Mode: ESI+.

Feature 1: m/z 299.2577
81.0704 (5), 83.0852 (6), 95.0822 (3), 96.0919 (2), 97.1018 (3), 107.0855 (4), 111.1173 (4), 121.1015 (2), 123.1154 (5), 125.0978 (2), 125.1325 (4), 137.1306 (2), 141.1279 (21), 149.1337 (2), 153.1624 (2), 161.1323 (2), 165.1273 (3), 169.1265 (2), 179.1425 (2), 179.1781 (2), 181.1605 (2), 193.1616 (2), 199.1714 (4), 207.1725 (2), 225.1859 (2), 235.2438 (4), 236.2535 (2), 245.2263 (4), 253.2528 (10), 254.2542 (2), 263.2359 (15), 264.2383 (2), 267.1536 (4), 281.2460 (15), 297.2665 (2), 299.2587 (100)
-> Composition C18H35O3+; not identified further. Observed at 506 s.
Assigned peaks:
  299.2587 C18H35O3+ (precursor)
  281.2460 C18H33O2+ (H2O lost)
  263.2359 C18H31O+ (2 H2O lost)
  253.2528 C17H33O+ (CH2O2 lost)
  245.2263 C18H29+ (3 H2O lost)
  235.2438 C17H31+ (CH2O2 + H2O lost)
  225.1859 C14H25O2+ (C4H10O lost)
  161.1323 C12H17+
  149.1337 C11H17+
  141.1279 C9H17O+
  125.1325 C9H17+
  121.1015 C9H13+
  111.1173 C8H15+
  107.0855 C8H11+
  97.1018 C7H13+
  83.0852 C6H11+
  81.0704 C6H9+

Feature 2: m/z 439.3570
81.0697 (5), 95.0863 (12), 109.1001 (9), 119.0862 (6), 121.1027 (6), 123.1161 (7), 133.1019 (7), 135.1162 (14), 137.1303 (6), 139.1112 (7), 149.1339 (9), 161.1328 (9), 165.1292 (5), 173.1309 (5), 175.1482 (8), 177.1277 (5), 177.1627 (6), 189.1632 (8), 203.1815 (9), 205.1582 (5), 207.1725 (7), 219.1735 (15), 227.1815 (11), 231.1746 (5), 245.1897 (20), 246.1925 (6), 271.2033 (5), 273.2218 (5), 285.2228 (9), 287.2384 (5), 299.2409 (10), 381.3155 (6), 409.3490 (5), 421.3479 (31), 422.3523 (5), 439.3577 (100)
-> Composition C30H47O2+; not identified further. Observed at 508 s.
Assigned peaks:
  439.3577 C30H47O2+ (precursor)
  421.3479 C30H45O+ (H2O lost)
  409.3490 C29H45O+ (CH2O lost)
  381.3155 C27H41O+ (C3H6O lost)
  287.2384 C20H31O+
  285.2228 C20H29O+
  273.2218 C19H29O+
  245.1897 C17H25O+
  231.1746 C16H23O+
  219.1735 C15H23O+
  205.1582 C14H21O+
  189.1632 C14H21+
  177.1627 C13H21+
  177.1277 C12H17O+
  175.1482 C13H19+
  161.1328 C12H17+
  139.1112 C9H15O+
  135.1162 C10H15+
  133.1019 C10H13+
  123.1161 C9H15+
  119.0862 C9H11+
  109.1001 C8H13+
  95.0863 C7H11+
  81.0697 C6H9+

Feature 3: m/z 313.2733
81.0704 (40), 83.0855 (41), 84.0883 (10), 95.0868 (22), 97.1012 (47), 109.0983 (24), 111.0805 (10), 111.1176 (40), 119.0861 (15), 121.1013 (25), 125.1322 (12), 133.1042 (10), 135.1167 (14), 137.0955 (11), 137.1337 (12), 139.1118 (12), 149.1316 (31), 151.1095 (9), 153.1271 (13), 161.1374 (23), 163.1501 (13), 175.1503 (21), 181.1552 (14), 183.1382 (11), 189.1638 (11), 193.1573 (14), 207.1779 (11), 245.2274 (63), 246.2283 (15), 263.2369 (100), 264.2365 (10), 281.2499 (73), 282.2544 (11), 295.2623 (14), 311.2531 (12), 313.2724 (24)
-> Composition C19H37O3+; not identified further. Observed at 531 s.
Assigned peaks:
  313.2724 C19H37O3+ (precursor)
  295.2623 C19H35O2+ (H2O lost)
  263.2369 C18H31O+ (CH6O2 lost)
  245.2274 C18H29+ (CH8O3 lost)
  183.1382 C11H19O2+
  153.1271 C10H17O+
  149.1316 C11H17+
  139.1118 C9H15O+
  137.1337 C10H17+
  137.0955 C9H13O+
  135.1167 C10H15+
  125.1322 C9H17+
  121.1013 C9H13+
  119.0861 C9H11+
  111.1176 C8H15+
  111.0805 C7H11O+
  97.1012 C7H13+
  95.0868 C7H11+
  83.0855 C6H11+
  81.0704 C6H9+

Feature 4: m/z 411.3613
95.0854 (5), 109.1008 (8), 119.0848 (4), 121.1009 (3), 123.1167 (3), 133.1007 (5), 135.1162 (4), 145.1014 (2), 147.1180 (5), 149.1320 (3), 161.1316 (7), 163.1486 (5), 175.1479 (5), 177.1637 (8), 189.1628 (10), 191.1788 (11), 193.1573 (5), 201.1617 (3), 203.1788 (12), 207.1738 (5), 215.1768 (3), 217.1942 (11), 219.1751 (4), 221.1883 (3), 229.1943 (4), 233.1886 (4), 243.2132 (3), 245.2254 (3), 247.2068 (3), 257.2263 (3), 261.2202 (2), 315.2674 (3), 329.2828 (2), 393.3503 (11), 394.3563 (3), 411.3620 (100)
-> Composition C29H47O+; not identified further. Likely class: Prenol lipids. Observed at 568 s.
Assigned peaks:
  411.3620 C29H47O+ (precursor)
  393.3503 C29H45+ (H2O lost)
  329.2828 C23H37O+ (C6H10 lost)
  315.2674 C22H35O+ (C7H12 lost)
  261.2202 C18H29O+
  257.2263 C19H29+
  247.2068 C17H27O+
  245.2254 C18H29+
  233.1886 C16H25O+
  229.1943 C17H25+
  219.1751 C15H23O+
  217.1942 C16H25+
  207.1738 C14H23O+
  203.1788 C15H23+
  193.1573 C13H21O+
  191.1788 C14H23+
  189.1628 C14H21+
  177.1637 C13H21+
  175.1479 C13H19+
  163.1486 C12H19+
  161.1316 C12H17+
  149.1320 C11H17+
  147.1180 C11H15+
  145.1014 C11H13+
  135.1162 C10H15+
  133.1007 C10H13+
  123.1167 C9H15+
  121.1009 C9H13+
  119.0848 C9H11+
  109.1008 C8H13+
  95.0854 C7H11+

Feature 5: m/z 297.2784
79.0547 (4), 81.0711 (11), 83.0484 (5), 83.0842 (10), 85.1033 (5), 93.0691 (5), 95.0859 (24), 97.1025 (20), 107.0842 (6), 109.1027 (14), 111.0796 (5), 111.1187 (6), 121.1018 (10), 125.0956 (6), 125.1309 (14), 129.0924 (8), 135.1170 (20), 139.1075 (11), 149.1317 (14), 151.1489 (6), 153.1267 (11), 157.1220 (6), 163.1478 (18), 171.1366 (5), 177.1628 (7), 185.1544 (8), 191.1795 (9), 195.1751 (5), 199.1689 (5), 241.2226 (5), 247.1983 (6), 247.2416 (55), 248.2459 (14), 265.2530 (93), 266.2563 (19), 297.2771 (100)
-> Composition C19H37O2+; not identified further. Likely class: Fatty Acyls. Observed at 577 s.
Assigned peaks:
  297.2771 C19H37O2+ (precursor)
  265.2530 C18H33O+ (CH4O lost)
  247.2416 C18H31+ (CH6O2 lost)
  199.1689 C12H23O2+ (C7H14 lost)
  195.1751 C13H23O+
  185.1544 C11H21O2+
  163.1478 C12H19+
  157.1220 C9H17O2+
  153.1267 C10H17O+
  151.1489 C11H19+
  149.1317 C11H17+
  135.1170 C10H15+
  125.0956 C8H13O+
  121.1018 C9H13+
  111.0796 C7H11O+
  97.1025 C7H13+
  95.0859 C7H11+
  93.0691 C7H9+
  83.0484 C5H7O+
  81.0711 C6H9+
  79.0547 C6H7+

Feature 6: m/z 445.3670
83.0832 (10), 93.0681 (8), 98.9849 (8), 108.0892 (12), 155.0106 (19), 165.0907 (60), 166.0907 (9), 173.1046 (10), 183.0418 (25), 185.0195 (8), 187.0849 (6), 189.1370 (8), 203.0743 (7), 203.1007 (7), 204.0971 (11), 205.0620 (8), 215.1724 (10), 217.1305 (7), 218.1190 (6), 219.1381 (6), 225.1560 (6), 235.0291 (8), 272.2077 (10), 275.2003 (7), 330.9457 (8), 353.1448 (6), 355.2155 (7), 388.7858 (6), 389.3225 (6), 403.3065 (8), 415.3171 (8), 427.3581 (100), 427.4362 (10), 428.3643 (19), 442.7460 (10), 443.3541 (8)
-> Composition C29H49O3+; not identified further. Observed at 591 s.
Assigned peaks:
  427.3581 C29H47O2+ (H2O lost)
  275.2003 C18H27O2+
  219.1381 C14H19O2+
  165.0907 C10H13O2+

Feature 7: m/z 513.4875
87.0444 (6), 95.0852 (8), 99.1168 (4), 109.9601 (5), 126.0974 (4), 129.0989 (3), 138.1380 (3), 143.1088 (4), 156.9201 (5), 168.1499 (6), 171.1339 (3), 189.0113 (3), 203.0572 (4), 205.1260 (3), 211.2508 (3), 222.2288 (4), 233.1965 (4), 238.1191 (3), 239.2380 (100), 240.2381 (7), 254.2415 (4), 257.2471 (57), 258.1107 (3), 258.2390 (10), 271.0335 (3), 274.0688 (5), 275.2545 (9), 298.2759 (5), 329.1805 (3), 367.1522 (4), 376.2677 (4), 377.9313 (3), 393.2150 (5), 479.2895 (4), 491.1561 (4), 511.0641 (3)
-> Composition C32H65O4+; not identified further. Observed at 602 s.
Assigned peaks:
  257.2471 C16H33O2+
  239.2380 C16H31O+
  99.1168 C7H15+
  95.0852 C7H11+
  87.0444 C4H7O2+

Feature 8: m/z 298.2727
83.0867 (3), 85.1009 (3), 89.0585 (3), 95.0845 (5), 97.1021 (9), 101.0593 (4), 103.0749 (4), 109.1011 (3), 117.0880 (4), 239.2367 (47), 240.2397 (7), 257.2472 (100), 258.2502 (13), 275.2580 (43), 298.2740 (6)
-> Composition C18H36NO2+; not identified further. Observed at 603 s.
Assigned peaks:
  298.2740 C18H36NO2+ (precursor)
  257.2472 C16H33O2+ (C2H3N lost)
  239.2367 C16H31O+ (C2H5NO lost)
  101.0593 C5H9O2+
  97.1021 C7H13+
  95.0845 C7H11+

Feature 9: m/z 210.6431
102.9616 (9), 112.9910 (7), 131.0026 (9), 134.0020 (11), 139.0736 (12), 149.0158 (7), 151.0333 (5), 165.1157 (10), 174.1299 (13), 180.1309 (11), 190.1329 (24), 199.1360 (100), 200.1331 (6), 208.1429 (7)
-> No confident match or formula. Observed at 609 s.

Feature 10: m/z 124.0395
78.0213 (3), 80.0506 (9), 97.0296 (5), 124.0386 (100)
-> C6H6NO2+; most likely C6H5NO2 as [M+H]+. No structure assigned. Observed at 615 s.
Chance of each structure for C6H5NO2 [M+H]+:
  nicotinic acid, O=C(O)c1cccnc1 49%
  Isonicotinic acid, O=C(O)c1ccncc1 13%
  Picolinic acid, O=C(O)c1ccccn1 3%
  something else 35%
Assigned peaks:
  124.0386 C6H6NO2+ (precursor)
  97.0296 C5H5O2+ (HCN lost)
  80.0506 C5H6N+ (CO2 lost)

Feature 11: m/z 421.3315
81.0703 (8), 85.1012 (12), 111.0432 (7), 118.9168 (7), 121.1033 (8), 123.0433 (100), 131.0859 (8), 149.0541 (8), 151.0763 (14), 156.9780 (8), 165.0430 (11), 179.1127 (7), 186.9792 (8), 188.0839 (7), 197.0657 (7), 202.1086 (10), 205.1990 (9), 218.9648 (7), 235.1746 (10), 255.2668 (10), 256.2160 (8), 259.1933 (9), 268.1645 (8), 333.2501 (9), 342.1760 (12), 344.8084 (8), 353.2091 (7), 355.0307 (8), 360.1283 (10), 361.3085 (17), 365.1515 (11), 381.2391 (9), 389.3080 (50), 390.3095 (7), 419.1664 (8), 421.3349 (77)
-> Composition C26H45O4+; not identified further. Observed at 619 s.
Assigned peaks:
  421.3349 C26H45O4+ (precursor)
  389.3080 C25H41O3+ (CH4O lost)
  361.3085 C24H41O2+ (C2H4O2 lost)
  255.2668 C17H35O+
  151.0763 C9H11O2+
  131.0859 C10H11+
  123.0433 C7H7O2+
  111.0432 C6H7O2+
  85.1012 C6H13+
  81.0703 C6H9+

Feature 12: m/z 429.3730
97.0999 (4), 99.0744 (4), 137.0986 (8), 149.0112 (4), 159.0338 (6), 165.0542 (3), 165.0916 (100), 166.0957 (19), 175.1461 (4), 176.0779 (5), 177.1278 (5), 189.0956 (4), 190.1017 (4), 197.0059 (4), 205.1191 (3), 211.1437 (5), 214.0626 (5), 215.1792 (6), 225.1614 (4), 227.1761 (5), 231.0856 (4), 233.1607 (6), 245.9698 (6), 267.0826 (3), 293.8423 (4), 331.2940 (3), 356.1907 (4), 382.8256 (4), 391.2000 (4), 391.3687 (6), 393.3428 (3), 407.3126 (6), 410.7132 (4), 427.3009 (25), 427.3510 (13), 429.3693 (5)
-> Composition C29H49O2+; not identified further. Observed at 654 s.
Assigned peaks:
  429.3693 C29H49O2+ (precursor)
  215.1792 C16H23+
  177.1278 C12H17O+
  165.0916 C10H13O2+

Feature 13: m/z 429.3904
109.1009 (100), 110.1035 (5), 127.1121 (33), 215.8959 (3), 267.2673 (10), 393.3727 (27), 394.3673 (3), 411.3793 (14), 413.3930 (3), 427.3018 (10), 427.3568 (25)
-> C26H53O4+; most likely C26H52O4 as [M+H]+. No structure assigned. Likely class: Fatty Acyls. Observed at 682 s.
Assigned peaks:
  393.3727 C26H49O2+ (2 H2O lost)
  267.2673 C18H35O+
  127.1121 C8H15O+
  109.1009 C8H13+

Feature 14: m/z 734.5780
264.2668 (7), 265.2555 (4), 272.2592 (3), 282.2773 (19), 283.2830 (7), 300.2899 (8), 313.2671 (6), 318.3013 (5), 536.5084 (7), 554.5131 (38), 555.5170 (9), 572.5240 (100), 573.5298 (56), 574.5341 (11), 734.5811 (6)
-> C40H80NO10+; most likely C40H79NO10 as [M+H]+. No structure assigned. Observed at 697 s.
Assigned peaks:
  734.5811 C40H80NO10+ (precursor)
  572.5240 C34H70NO5+
  554.5131 C34H68NO4+
  318.3013 C18H40NO3+
  300.2899 C18H38NO2+
  282.2773 C18H36NO+
  264.2668 C18H34N+

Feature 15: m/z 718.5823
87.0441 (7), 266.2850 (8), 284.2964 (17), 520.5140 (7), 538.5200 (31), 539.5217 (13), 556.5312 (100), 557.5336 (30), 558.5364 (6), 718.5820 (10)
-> Lipid HexCer 34:0;O3 (C40H79NO9, [M+H]+); chains and positions are not fixed. Observed at 711 s.
Assigned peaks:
  718.5820 C40H80NO9+ (precursor)
  556.5312 C34H70NO4+
  538.5200 C34H68NO3+
  284.2964 C18H38NO+
  266.2850 C18H36N+
  87.0441 C4H7O2+

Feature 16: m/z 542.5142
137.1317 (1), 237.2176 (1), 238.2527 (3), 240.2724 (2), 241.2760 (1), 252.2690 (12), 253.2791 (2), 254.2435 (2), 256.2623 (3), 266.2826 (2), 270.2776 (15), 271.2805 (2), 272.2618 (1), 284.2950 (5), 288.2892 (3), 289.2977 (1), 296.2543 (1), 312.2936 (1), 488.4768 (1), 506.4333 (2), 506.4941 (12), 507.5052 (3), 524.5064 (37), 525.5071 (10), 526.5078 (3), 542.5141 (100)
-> C33H68NO4+; most likely C33H67NO4 as [M+H]+. No structure assigned. Observed at 750 s.
Assigned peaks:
  542.5141 C33H68NO4+ (precursor)
  524.5064 C33H66NO3+ (H2O lost)
  506.4941 C33H64NO2+ (2 H2O lost)
  288.2892 C17H38NO2+
  284.2950 C18H38NO+
  270.2776 C17H36NO+
  266.2826 C18H36N+
  256.2623 C16H34NO+
  252.2690 C17H34N+
  238.2527 C16H32N+

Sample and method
Organism: Mus musculus
Acquired on: maXis
Preparation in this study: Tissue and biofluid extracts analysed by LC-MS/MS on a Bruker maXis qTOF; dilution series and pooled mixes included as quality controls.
Sample: material: cecum
Title: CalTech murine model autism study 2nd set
